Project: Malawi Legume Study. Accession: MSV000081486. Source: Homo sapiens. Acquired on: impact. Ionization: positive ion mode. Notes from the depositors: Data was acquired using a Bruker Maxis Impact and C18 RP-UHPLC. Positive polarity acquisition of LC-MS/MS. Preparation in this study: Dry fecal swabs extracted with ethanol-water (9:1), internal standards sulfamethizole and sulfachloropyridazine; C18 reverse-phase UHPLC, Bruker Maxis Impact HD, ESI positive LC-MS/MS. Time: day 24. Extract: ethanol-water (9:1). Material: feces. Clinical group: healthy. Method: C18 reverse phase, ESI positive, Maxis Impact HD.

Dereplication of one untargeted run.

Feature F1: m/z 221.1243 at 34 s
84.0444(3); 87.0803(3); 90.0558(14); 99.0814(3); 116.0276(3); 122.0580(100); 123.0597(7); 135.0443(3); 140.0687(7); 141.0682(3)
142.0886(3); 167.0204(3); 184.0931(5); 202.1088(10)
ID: Ion formula C10H18N2NaO2+; adduct and structure open. (p = 0.92).
Annotated peaks: 140.0687: C5H11NNaO2+ (loss of C5H7N); 122.0580: C5H9NNaO+ (loss of C5H9NO); 90.0558: C3H8NO2+ (loss of C7H10NNa)

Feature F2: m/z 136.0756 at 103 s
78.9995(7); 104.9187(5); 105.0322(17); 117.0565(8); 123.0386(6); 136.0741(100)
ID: Ion formula C8H10NO+; adduct and structure open. (p = 0.96).
Annotated peaks: 136.0741: C8H10NO+ precursor; 105.0322: C7H5O+ (loss of CH5N)

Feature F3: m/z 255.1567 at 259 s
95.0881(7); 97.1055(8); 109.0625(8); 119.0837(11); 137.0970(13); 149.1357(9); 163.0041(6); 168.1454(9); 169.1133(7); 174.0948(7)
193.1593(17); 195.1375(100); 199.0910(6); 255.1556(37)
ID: Ion formula C12H24NaO4+; adduct and structure open. (p = 0.96).
Annotated peaks: 255.1556: C12H24NaO4+ precursor; 195.1375: C12H19O2+ (loss of H5NaO2); 137.0970: C9H13O+ (loss of C3H11NaO3); 109.0625: C5H10NaO+ (loss of C7H14O3)

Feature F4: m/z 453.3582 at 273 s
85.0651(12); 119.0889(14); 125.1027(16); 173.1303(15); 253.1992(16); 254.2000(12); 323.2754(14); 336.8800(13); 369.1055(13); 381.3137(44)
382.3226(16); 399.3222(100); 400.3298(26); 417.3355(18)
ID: Ion formula C27H49O5+; adduct and structure open. Likely class: Steroids and steroid derivatives. (p = 0.99).
Annotated peaks: 417.3355: C27H45O3+ (loss of 2 H2O); 399.3222: C27H43O2+ (loss of 3 H2O); 381.3137: C27H41O+ (loss of H8O4); 323.2754: C24H35+ (loss of C3H14O5); 85.0651: C5H9O+

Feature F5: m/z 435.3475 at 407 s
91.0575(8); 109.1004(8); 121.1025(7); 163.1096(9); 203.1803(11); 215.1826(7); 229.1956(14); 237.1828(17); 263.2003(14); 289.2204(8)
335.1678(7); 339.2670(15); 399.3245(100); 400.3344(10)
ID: Ion formula C27H47O4+; adduct and structure open. Likely class: Steroids and steroid derivatives. (p = 0.97).
Annotated peaks: 399.3245: C27H43O2+ (loss of 2 H2O); 339.2670: C24H35O+ (loss of C3H12O3); 263.2003: C17H27O2+ (loss of C10H20O2); 237.1828: C15H25O2+ (loss of C12H22O2); 229.1956: C17H25+; 203.1803: C15H23+; 109.1004: C8H13+
